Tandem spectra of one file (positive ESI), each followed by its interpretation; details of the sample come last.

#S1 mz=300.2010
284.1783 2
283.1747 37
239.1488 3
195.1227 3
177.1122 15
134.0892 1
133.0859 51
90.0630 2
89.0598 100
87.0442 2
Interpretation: Fragments: 283.1747 C12H27O7+, 89.0598 C4H9O2+. Hexaethylene glycol, OCCOCCOCCOCCOCCOCCO; C12H26O7, [M+NH4]+. No standard was run. Likely class: Organooxygen compounds. Retention 91 s.
Structure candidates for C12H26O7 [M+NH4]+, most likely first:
- 0.95 Hexaethylene glycol, OCCOCCOCCOCCOCCOCCO
- 0.05 not listed

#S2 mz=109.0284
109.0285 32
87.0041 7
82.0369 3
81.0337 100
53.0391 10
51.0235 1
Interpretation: The ion is C6H5O2+. Retention 74 s.

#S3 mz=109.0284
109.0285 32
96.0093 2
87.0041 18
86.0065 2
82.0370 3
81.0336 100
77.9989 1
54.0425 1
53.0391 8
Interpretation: Fragments: 81.0336 C5H5O+, 53.0391 C4H5+. The ion is C6H5O2+. Retention 96 s.
Structure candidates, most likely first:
- 0.27 1,4-benzoquinone, O=C1C=CC(=O)C=C1 as [M+H]+
- 0.10 5-Hydroxymethyl-2-furancarboxaldehyde, O=Cc1ccc(CO)o1 as [M+H-H2O]+
- 0.06 1,2-Benzoquinone, O=C1C=CC=CC1=O as [M+H]+
- 0.57 not listed

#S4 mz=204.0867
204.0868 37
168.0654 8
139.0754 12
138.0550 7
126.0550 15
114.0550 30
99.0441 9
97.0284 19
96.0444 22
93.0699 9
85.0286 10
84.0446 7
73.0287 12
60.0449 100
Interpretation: The ion is C8H14NO5+. Likely class: Organooxygen compounds. Retention 71 s.

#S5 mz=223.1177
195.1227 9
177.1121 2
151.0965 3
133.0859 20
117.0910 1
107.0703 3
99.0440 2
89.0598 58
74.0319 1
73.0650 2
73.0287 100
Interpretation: The ion is C9H19O6+. Likely class: Carboxylic acids and derivatives. Retention 69 s.

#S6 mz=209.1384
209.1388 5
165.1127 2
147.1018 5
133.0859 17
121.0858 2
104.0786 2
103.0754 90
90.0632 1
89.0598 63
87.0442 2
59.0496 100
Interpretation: Peaks explained: 103.0754 C5H11O2+, 89.0598 C4H9O2+, 59.0496 C3H7O+. The ion is C9H21O5+. Likely class: Organooxygen compounds. Retention 84 s.

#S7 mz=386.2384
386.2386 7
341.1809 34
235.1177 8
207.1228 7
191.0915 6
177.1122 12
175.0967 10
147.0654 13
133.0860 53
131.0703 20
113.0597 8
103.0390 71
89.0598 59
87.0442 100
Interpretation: Likely formula C16H32O9 ([M+NH4]+, ion C16H36NO9+). Retention 101 s.
Structure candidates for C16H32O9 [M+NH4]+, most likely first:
- 0.11 CCOC(=O)COCCOCCOCCOCCOCCOCCO
- 0.03 OCCOCCOCCOC=COCCOCCOCCOCCO (in silico)
- 0.86 not listed

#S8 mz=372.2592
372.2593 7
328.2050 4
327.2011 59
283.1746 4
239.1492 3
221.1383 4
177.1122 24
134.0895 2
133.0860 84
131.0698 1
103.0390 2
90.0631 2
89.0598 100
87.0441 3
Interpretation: Main product ions: 327.2011 C14H31O8+, 283.1746 C12H27O7+, 177.1122 C8H17O4+, 89.0598 C4H9O2+. Likely formula C16H34O8 ([M+NH4]+, ion C16H38NO8+). Likely class: Organooxygen compounds. Retention 100 s.
Structure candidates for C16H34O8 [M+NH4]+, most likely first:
- 0.20 CCOCCOCCOCCOCCOCCOCCOCCO
- 0.80 not listed

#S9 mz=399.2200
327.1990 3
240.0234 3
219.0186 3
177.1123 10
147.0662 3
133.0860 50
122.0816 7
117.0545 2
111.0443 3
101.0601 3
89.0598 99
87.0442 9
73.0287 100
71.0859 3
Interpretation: Likely formula C17H34O10 ([M+H]+, ion C17H35O10+). Retention 80 s.
Structure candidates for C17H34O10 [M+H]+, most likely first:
- 0.17 O=COCCOCCOCCOCCOCCOCCOCCOCCO (in silico)
- 0.15 O=C(O)CCOCCOCCOCCOCCOCCOCCOCCO
- 0.68 not listed

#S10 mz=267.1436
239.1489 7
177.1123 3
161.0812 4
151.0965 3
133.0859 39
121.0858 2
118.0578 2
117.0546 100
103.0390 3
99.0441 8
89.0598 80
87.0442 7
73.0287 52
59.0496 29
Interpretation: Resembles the [M+H]+ spectrum of 2,5,8,11,14-Pentaoxahexadecan-16-ol (COCCOCCOCCOCCOCCO, m/z 253.1646); the precursor differs by +O -H2. That gives C11H22O7 ([M+H]+). Reads as CH2 oxidized to a carbonyl. The link is tentative. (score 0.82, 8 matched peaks). Retention 99 s.

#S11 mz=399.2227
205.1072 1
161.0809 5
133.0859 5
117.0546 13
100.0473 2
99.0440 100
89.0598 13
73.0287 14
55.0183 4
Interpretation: Main product ions: 99.0440 C5H7O2+, 89.0598 C4H9O2+, 73.0287 C3H5O2+. Likely formula C17H34O10 ([M+H]+, ion C17H35O10+). Likely class: Carboxylic acids and derivatives. Retention 115 s.
Structure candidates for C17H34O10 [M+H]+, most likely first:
- 0.12 O=C(O)CCOCCOCCOCCOCCOCCOCCOCCO
- 0.06 O=C(CCOCCOCCOCCOCCO)OCCOCCOCCO (in silico)
- 0.82 not listed

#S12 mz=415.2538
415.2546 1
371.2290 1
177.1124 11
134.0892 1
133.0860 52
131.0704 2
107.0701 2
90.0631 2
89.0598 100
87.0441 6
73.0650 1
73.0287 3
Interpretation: Assigned ions: 177.1124 C8H17O4+, 89.0598 C4H9O2+, 87.0441 C4H7O2+. [M+H]+ of C18H38O10. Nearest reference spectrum Nonaethylene glycol, OCCOCCOCCOCCOCCOCCOCCOCCOCCO; the fit is partial, so an isomer is as likely. Belongs to Organooxygen compounds. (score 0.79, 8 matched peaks). Retention 86 s.

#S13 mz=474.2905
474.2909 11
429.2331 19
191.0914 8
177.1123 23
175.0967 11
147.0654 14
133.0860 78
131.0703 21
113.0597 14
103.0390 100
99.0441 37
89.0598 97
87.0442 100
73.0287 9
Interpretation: Fragments: 103.0390 C4H7O3+, 89.0598 C4H9O2+, 87.0442 C4H7O2+. Likely formula C20H40O11 ([M+NH4]+, ion C20H44NO11+). Retention 116 s.
Structure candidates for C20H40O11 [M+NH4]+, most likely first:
- 0.19 CCOC(=O)COCCOCCOCCOCCOCCOCCOCCOCCO (in silico)
- 0.81 not listed

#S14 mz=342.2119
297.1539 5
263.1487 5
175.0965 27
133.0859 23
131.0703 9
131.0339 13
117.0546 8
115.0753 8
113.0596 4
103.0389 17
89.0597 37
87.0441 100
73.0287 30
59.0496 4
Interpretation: Likely formula C14H28O8 ([M+NH4]+, ion C14H32NO8+). Retention 111 s.
Structure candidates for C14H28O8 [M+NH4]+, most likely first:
- 0.19 formylmethyl hexaethylene glycol, O=CCOCCOCCOCCOCCOCCOCCO
- 0.04 O=C(O)CCCOCCOCCOCCOCCOCCO (in silico)
- 0.04 1,4,7,10,13,16-hexaoxacycloicosane-18,19-diol, OC1COCCOCCOCCOCCOCCOCC1O
- 0.73 not listed

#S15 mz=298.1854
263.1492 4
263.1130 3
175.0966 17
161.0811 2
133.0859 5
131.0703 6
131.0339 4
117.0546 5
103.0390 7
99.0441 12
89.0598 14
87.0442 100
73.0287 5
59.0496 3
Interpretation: Main product ions: 89.0598 C4H9O2+, 87.0442 C4H7O2+. Likely formula C12H24O7 ([M+NH4]+, ion C12H28NO7+). Retention 80 s.
Structure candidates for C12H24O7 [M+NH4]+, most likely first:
- 0.19 O=CCOCCOCCOCCOCCOCCO
- 0.06 1,4,7,10,13,16-hexaoxacyclooctadecan-2-ol, OC1COCCOCCOCCOCCOCCO1
- 0.75 not listed

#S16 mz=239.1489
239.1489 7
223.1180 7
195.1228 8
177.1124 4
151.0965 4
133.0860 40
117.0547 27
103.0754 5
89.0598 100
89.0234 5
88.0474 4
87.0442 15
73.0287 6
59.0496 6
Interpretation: Likely formula C10H22O6 ([M+H]+, ion C10H23O6+). Likely class: Organooxygen compounds. Retention 79 s.
Structure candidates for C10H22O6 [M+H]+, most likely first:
- 0.30 pentaethylene glycol, OCCOCCOCCOCCOCCO
- 0.03 2-[2-[2-(2,2-dimethoxyethoxy)ethoxy]ethoxy]ethanol, COC(COCCOCCOCCO)OC
- 0.03 COCOCCOCCOCCOCCO (in silico)
- 0.64 not listed

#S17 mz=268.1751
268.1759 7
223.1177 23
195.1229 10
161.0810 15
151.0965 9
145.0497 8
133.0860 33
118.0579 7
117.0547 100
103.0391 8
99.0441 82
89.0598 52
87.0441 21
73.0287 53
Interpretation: Fragments: 117.0547 C5H9O3+, 99.0441 C5H7O2+. Likely formula C11H22O6 ([M+NH4]+, ion C11H26NO6+). Retention 77 s.
Structure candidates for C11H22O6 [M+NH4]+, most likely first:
- 0.10 ethyl 3-[2-[2-(2-hydroxyethoxy)ethoxy]ethoxy]propanoate, CCOC(=O)CCOCCOCCOCCO
- 0.90 not listed

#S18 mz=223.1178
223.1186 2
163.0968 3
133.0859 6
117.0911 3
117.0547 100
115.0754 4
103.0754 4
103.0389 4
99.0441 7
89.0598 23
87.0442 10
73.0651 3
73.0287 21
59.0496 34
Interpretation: Main product ions: 117.0547 C5H9O3+, 99.0441 C5H7O2+, 89.0598 C4H9O2+, 87.0442 C4H7O2+, 73.0287 C3H5O2+, 59.0496 C3H7O+. The ion is C9H19O6+. Possibly formed in the source. Co-elutes with S17, which gives this ion as a fragment: possibly formed in the source. Retention 79 s.

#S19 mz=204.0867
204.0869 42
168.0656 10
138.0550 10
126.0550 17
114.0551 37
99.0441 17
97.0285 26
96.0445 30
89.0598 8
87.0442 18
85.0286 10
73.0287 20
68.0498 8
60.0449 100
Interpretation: The ion is C8H14NO5+. Likely class: Organooxygen compounds. Retention 97 s.

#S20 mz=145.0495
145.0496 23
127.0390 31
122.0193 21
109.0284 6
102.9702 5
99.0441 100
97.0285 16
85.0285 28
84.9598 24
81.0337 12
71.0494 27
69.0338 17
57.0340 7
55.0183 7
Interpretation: Fragments: 127.0390 C6H7O3+, 99.0441 C5H7O2+, 97.0285 C5H5O2+, 85.0285 C4H5O2+, 71.0494 C4H7O+, 69.0338 C4H5O+. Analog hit: Monomethyl glutaric acid | COC(=O)CCCC(=O)O | [M+H-H2O]+ | delta +15.9949 | +O. That gives C6H9O4+. Most simply an extra oxygen (hydroxylated or oxidized form), position undetermined. Treat the relationship as a lead only. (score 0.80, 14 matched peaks). Retention 95 s.

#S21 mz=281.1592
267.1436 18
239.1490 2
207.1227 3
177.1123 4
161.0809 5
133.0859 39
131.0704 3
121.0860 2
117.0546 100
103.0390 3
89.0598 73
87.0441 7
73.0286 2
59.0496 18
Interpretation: Tentative composition C12H25O7+. Retention 100 s.

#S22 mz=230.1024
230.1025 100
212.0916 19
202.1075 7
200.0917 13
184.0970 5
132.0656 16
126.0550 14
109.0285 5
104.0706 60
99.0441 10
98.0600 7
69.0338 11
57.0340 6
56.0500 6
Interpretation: The ion is C10H16NO5+. Retention 72 s.

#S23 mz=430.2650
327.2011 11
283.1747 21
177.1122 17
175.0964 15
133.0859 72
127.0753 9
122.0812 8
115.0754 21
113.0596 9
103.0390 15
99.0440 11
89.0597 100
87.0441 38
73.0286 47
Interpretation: Likely formula C18H36O10 ([M+NH4]+, ion C18H40NO10+). Likely class: Organooxygen compounds. Retention 122 s.
Structure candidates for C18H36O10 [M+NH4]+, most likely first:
- 0.10 COC(=O)CCOCCOCCOCCOCCOCCOCCOCCO
- 0.06 O=C(O)CCCOCCOCCOCCOCCOCCOCCOCCO (in silico)
- 0.03 CC(=O)C(O)COCCOCCOCCOCCOCCOCCOCCO (in silico)
- 0.81 not listed

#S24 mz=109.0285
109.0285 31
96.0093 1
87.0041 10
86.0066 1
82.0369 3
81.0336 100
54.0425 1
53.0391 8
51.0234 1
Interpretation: The ion is C6H5O2+. Retention 85 s.

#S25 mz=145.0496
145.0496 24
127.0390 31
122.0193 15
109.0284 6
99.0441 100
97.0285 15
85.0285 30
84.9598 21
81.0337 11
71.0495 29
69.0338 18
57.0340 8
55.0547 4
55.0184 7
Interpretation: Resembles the [M+H-H2O]+ spectrum of Monomethyl glutaric acid (COC(=O)CCCC(=O)O, m/z 129.0546); the precursor differs by +O. Ion formula C6H9O4+. Most simply an extra oxygen (hydroxylated or oxidized form), position undetermined. The link is tentative. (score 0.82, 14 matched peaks). Retention 84 s.

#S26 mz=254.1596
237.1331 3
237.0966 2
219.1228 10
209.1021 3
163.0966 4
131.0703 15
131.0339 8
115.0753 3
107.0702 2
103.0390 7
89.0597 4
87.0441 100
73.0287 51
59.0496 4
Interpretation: Likely formula C10H20O6 ([M+NH4]+, ion C10H24NO6+). Retention 70 s.
Structure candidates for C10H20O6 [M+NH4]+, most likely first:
- 0.07 O=CCOCCOCCOCCOCCO
- 0.03 2-[2-[2-(2-hydroxyethoxy)ethoxy]ethoxy]ethyl acetate, CC(=O)OCCOCCOCCOCCO (in silico)
- 0.90 not listed

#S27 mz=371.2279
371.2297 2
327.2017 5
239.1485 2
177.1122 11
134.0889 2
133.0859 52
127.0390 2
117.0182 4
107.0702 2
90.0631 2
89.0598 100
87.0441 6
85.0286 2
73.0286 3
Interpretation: The ion is C16H35O9+. Likely class: Organooxygen compounds. Retention 71 s.

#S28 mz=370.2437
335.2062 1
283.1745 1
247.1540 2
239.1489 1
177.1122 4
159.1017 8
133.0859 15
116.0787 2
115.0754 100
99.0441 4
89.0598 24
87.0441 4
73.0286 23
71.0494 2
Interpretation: Assigned ions: 159.1017 C8H15O3+, 115.0754 C6H11O2+, 89.0598 C4H9O2+, 87.0441 C4H7O2+, 73.0286 C3H5O2+. Likely formula C16H32O8 ([M+NH4]+, ion C16H36NO8+). Retention 123 s.

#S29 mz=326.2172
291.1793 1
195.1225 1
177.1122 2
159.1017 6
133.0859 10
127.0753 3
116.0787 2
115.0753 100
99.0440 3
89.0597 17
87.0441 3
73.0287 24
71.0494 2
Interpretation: Peaks explained: 159.1017 C8H15O3+, 115.0753 C6H11O2+, 89.0597 C4H9O2+, 73.0287 C3H5O2+. Likely formula C14H28O7 ([M+NH4]+, ion C14H32NO7+). Retention 116 s.
Structure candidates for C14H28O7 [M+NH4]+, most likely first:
- 0.41 CC(=O)CCOCCOCCOCCOCCOCCO
- 0.26 C=COCCOCCOCCOCCOCCOCCO
- 0.03 CCCC(=O)OCCOCCOCCOCCOCCO
- 0.30 not listed

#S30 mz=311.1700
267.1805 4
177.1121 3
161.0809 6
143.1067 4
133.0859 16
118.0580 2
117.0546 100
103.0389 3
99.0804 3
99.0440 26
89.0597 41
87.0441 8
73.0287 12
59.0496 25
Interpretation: Likely formula C13H26O8 ([M+H]+, ion C13H27O8+). Retention 111 s.
Structure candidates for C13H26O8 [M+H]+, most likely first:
- 0.19 O=COCCOCCOCCOCCOCCOCCO
- 0.81 not listed

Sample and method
Source given for the study: environmental samples
Acquired on: Q Exactive
Preparation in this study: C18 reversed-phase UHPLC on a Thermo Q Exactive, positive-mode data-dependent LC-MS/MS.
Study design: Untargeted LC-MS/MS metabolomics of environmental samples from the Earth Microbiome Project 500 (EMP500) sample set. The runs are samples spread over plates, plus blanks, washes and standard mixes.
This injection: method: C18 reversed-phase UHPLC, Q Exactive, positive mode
Data set: EMP 500 Metabolomics
Keywords: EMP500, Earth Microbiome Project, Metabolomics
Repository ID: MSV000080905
